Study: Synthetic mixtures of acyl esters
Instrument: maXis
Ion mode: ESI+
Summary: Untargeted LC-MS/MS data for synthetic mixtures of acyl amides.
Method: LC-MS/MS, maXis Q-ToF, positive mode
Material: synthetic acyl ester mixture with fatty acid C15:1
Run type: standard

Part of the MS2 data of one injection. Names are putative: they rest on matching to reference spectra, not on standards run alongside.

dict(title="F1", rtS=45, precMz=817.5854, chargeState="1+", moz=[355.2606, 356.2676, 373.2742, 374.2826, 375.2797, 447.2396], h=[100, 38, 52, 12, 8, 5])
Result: Neutral formula C24H40O5 ([2M+H]+); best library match cholic acid, SMILES C12(C)C(O)CC3C(C(O)CC4CC(O)CCC43C)C1CCC2C(C)CCC(=O)O. Could also be Cygnocholic acid (CC(CCC(=O)O)C1CC(O)C2C3C(O)CC4CC(O)CCC4(C)C3CCC12C). Compound class: Steroids and steroid derivatives.
Peak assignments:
  355.2606: C24H35O2+

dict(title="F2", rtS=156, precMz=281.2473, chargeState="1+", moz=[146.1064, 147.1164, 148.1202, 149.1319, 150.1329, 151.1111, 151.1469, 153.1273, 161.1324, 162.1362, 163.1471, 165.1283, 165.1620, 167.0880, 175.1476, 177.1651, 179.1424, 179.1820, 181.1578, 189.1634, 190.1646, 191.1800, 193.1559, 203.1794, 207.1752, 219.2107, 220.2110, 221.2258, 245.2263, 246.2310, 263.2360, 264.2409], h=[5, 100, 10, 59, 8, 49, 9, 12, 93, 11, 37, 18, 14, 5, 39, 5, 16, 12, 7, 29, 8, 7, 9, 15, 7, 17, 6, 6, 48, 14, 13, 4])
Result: Ion C18H33O2+, likely [M+H]+ of C18H32O2; structure open. Estimated probability 0.91.
Peak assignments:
  147.1164: C11H15+
  149.1319: C11H17+
  151.1111: C10H15O+
  151.1469: C11H19+
  153.1273: C10H17O+
  163.1471: C12H19+
  179.1424: C12H19O+
  181.1578: C12H21O+
  203.1794: C15H23+ (loss of C3H10O2)
  219.2107: C16H27+ (loss of C2H6O2)
  221.2258: C16H29+ (loss of C2H4O2)
  245.2263: C18H29+ (loss of 2 H2O)
  263.2360: C18H31O+ (loss of H2O)

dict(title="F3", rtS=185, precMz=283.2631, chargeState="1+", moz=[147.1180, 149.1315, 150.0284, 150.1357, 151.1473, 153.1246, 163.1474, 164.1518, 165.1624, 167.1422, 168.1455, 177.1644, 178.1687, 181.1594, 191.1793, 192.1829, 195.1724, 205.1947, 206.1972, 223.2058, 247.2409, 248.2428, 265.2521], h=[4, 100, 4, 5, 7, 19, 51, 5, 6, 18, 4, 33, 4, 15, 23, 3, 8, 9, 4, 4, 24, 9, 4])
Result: Ion C18H35O2+, likely [M+H]+ of C18H34O2; structure open. Class: Fatty Acyls. Estimated probability 0.99.
Peak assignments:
  149.1315: C11H17+
  151.1473: C11H19+
  165.1624: C12H21+
  167.1422: C11H19O+
  205.1947: C15H25+ (loss of C3H10O2)
  247.2409: C18H31+ (loss of 2 H2O)

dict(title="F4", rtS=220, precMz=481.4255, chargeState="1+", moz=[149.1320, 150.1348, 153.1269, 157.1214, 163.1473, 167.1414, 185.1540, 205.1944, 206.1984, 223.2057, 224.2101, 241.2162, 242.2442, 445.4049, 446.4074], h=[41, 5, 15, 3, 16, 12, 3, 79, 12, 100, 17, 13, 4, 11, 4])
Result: The ion is C30H57O4+. Class: Fatty Acyls. Estimated probability 1.00.
Peak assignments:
  149.1320: C11H17+
  153.1269: C10H17O+
  163.1473: C12H19+
  167.1414: C11H19O+
  205.1944: C15H25+
  223.2057: C15H27O+
  241.2162: C15H29O2+

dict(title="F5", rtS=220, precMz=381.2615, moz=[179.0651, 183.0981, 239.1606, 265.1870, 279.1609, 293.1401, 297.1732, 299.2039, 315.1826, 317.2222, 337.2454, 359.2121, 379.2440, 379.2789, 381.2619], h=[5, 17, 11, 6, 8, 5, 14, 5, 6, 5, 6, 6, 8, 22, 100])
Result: No confident match or formula.

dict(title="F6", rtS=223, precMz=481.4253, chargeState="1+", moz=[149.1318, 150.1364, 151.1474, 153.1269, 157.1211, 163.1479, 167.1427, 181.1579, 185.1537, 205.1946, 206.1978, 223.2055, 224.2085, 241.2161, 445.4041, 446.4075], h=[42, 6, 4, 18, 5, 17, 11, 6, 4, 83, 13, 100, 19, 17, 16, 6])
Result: The ion is C30H57O4+. Class: Fatty Acyls. Estimated probability 1.00.
Peak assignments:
  149.1318: C11H17+
  153.1269: C10H17O+
  157.1211: C9H17O2+
  163.1479: C12H19+
  167.1427: C11H19O+
  181.1579: C12H21O+
  205.1946: C15H25+
  223.2055: C15H27O+
  241.2161: C15H29O2+

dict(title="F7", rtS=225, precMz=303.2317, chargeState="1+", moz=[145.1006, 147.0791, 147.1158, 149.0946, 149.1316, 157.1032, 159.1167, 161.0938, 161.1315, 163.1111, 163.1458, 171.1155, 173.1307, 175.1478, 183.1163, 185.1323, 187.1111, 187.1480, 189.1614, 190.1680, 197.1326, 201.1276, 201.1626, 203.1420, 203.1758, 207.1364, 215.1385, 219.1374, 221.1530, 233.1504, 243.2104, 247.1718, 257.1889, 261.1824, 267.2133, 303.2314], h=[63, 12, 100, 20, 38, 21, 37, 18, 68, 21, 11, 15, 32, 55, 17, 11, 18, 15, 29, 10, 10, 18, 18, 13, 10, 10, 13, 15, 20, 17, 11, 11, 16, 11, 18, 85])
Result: The ion is C20H31O2+. Estimated probability 1.00.
Peak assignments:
  145.1006: C11H13+
  147.0791: C10H11O+
  147.1158: C11H15+
  149.0946: C10H13O+
  149.1316: C11H17+
  159.1167: C12H15+
  161.1315: C12H17+
  163.1111: C11H15O+
  171.1155: C13H15+
  175.1478: C13H19+
  185.1323: C14H17+
  187.1111: C13H15O+
  187.1480: C14H19+
  201.1626: C15H21+
  203.1420: C14H19O+
  207.1364: C13H19O2+ (loss of C7H12)
  219.1374: C14H19O2+ (loss of C6H12)
  221.1530: C14H21O2+ (loss of C6H10)
  243.2104: C18H27+ (loss of C2H4O2)
  257.1889: C18H25O+ (loss of C2H6O)
  303.2314: C20H31O2+ precursor

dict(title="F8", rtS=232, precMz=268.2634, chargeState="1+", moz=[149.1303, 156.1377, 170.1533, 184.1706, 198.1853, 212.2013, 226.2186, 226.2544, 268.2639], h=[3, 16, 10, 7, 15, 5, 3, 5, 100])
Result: Ion C17H34NO+, likely [M+H]+ of C17H33NO; structure open. Estimated probability 0.95.
Peak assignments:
  156.1377: C9H18NO+
  170.1533: C10H20NO+ (loss of C7H14)
  198.1853: C12H24NO+ (loss of C5H10)
  268.2639: C17H34NO+ precursor

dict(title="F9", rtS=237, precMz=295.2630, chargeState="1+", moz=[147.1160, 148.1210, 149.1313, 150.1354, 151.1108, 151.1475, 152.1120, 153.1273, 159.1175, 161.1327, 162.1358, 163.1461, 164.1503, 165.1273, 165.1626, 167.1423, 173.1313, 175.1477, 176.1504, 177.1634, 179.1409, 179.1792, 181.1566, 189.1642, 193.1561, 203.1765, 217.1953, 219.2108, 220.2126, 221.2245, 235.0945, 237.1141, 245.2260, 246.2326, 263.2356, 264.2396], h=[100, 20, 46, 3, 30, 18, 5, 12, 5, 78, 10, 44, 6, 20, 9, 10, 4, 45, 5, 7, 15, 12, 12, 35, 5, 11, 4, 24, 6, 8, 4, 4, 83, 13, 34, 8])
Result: Ion C19H35O2+, likely [M+H]+ of C19H34O2; structure open. Class: Fatty Acyls. Estimated probability 0.93.
Peak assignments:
  147.1160: C11H15+
  149.1313: C11H17+
  151.1108: C10H15O+
  151.1475: C11H19+
  153.1273: C10H17O+
  161.1327: C12H17+
  165.1273: C11H17O+
  165.1626: C12H21+
  167.1423: C11H19O+
  177.1634: C13H21+
  179.1792: C13H23+
  219.2108: C16H27+ (loss of C3H8O2)
  221.2245: C16H29+ (loss of C3H6O2)
  245.2260: C18H29+ (loss of CH6O2)
  246.2326: C18H30+•
  263.2356: C18H31O+ (loss of CH4O)

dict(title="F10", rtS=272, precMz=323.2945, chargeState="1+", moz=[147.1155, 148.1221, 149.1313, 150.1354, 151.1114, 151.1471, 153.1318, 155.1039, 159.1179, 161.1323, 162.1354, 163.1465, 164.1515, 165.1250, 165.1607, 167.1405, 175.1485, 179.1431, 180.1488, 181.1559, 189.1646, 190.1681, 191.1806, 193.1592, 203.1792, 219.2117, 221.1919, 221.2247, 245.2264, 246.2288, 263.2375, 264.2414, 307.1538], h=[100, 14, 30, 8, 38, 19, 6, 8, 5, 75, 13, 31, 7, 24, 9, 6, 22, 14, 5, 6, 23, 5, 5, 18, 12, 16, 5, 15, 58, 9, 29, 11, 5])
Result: The ion is C21H39O2+. Another ion of the same compound would help confirm this. Estimated probability 0.97.
Peak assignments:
  147.1155: C11H15+
  149.1313: C11H17+
  151.1114: C10H15O+
  151.1471: C11H19+
  161.1323: C12H17+
  163.1465: C12H19+
  179.1431: C12H19O+
  221.2247: C16H29+
  245.2264: C18H29+ (loss of C3H10O2)

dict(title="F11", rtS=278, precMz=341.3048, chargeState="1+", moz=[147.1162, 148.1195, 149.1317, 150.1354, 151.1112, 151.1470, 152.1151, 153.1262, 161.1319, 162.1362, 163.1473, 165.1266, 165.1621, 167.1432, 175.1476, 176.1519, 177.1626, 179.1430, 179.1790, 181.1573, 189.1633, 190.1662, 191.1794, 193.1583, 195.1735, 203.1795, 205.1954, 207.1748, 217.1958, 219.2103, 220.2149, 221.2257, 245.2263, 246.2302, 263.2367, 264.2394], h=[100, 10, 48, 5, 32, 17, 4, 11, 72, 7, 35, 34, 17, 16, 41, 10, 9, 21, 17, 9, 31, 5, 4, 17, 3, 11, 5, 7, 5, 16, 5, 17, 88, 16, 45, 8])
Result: Ion C21H41O3+, likely [M+H]+ of C21H40O3; structure open. Class: Fatty Acyls. Estimated probability 1.00.
Peak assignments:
  147.1162: C11H15+
  149.1317: C11H17+
  151.1112: C10H15O+
  151.1470: C11H19+
  153.1262: C10H17O+
  161.1319: C12H17+
  163.1473: C12H19+
  165.1266: C11H17O+
  167.1432: C11H19O+
  175.1476: C13H19+
  177.1626: C13H21+
  179.1430: C12H19O+
  179.1790: C13H23+
  181.1573: C12H21O+
  221.2257: C16H29+
  245.2263: C18H29+ (loss of C3H12O3)
  263.2367: C18H31O+ (loss of C3H10O2)
Chance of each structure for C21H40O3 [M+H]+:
  12-propan-2-yloxyoctadec-9-enoic acid, CCCCCCC(CC=CCCCCCCCC(=O)O)OC(C)C, p=10%
  something else, p=90%

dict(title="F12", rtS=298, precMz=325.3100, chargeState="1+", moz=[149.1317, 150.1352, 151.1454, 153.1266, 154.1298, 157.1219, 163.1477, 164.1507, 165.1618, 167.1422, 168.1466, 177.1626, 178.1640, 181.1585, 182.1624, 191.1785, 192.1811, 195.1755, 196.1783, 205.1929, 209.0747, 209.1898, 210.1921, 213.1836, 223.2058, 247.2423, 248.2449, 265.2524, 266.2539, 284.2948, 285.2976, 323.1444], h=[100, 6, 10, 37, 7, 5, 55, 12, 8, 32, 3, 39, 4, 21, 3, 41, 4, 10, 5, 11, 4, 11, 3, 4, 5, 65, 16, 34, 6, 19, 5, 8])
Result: Ion C21H41O2+, likely [M+H]+ of C21H40O2; structure open. Class: Fatty Acyls. Estimated probability 0.91.
Peak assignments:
  149.1317: C11H17+
  153.1266: C10H17O+
  157.1219: C9H17O2+
  163.1477: C12H19+
  167.1422: C11H19O+
  177.1626: C13H21+
  181.1585: C12H21O+
  209.1898: C14H25O+
  265.2524: C18H33O+ (loss of C3H8O)

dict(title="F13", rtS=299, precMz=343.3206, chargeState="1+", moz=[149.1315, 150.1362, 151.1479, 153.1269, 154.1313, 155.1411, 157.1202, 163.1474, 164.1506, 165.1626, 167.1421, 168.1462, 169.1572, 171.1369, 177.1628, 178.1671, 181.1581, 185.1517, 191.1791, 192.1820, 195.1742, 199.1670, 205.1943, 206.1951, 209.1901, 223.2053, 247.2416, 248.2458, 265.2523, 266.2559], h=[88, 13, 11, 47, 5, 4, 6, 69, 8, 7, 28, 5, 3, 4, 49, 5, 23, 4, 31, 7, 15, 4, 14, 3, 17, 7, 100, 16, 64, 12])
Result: Ion C21H43O3+, likely [M+H]+ of C21H42O3; structure open. Class: Fatty Acyls. Estimated probability 0.99.
Peak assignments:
  149.1315: C11H17+
  151.1479: C11H19+
  153.1269: C10H17O+
  163.1474: C12H19+
  165.1626: C12H21+
  167.1421: C11H19O+
  177.1628: C13H21+
  181.1581: C12H21O+
  247.2416: C18H31+ (loss of C3H12O3)
  265.2523: C18H33O+ (loss of C3H10O2)

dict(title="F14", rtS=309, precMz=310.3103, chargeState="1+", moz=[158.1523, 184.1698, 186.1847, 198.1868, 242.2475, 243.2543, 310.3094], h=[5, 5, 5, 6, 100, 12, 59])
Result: The ion is C20H40NO+. Estimated probability 0.99.
Peak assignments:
  158.1523: C9H20NO+
  184.1698: C11H22NO+
  186.1847: C11H24NO+
  242.2475: C15H32NO+ (loss of C5H8)
  310.3094: C20H40NO+ precursor

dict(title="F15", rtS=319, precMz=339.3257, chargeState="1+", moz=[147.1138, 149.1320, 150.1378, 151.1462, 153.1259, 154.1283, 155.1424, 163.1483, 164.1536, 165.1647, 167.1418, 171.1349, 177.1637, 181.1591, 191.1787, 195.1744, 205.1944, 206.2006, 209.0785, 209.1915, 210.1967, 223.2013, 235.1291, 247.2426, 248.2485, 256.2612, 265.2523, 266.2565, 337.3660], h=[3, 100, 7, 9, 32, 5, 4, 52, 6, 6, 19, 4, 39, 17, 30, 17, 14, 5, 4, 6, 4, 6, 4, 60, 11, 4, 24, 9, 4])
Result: Ion C22H43O2+, likely [M+H]+ of C22H42O2; structure open. Class: Fatty Acyls. Estimated probability 0.97.
Peak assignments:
  149.1320: C11H17+
  153.1259: C10H17O+
  155.1424: C10H19O+
  163.1483: C12H19+
  167.1418: C11H19O+
  177.1637: C13H21+
  195.1744: C13H23O+
  265.2523: C18H33O+ (loss of C4H10O)

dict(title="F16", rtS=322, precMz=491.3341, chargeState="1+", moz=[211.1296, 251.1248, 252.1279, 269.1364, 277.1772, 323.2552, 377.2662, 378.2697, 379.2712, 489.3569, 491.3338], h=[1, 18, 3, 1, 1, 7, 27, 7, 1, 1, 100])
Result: Ion C27H48NaO6+, likely [M+Na]+ of C27H48O6; structure open. Estimated probability 0.96.
Peak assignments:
  251.1248: C12H20NaO4+
  277.1772: C15H26NaO3+
  323.2552: C18H36NaO3+
  377.2662: C23H37O4+
  491.3338: C27H48NaO6+ precursor

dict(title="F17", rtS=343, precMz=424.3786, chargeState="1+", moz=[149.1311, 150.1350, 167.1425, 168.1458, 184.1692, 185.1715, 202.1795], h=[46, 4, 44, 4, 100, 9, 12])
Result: The ion is C26H50NO3+. Estimated probability 0.99.
Peak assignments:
  149.1311: C11H17+
  167.1425: C11H19O+
  184.1692: C11H22NO+
  202.1795: C11H24NO2+

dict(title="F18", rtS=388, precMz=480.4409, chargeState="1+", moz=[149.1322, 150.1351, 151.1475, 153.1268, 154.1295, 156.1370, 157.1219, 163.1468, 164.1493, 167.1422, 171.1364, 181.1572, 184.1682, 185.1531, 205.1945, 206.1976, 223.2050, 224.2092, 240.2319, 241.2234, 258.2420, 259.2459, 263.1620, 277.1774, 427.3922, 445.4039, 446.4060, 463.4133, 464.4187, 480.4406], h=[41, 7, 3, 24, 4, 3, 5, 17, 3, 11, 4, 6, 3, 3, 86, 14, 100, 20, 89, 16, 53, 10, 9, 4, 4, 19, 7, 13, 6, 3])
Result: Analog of *OCCCCCCCCCCCCCCC(=O)O with * = one 15:1 acyl chain; mass difference -0.9840, +HN -O. So [M+H]+ of C30H57NO3. The link is tentative.
Peak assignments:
  149.1322: C11H17+
  151.1475: C11H19+
  153.1268: C10H17O+
  156.1370: C9H18NO+
  157.1219: C9H17O2+
  163.1468: C12H19+
  167.1422: C11H19O+
  181.1572: C12H21O+
  184.1682: C11H22NO+
  185.1531: C11H21O2+
  205.1945: C15H25+
  223.2050: C15H27O+
  240.2319: C15H30NO+
  427.3922: C30H51O+ (loss of 2 H2O + NH3)
  463.4133: C30H55O3+ (loss of NH3)
  480.4406: C30H58NO3+ precursor
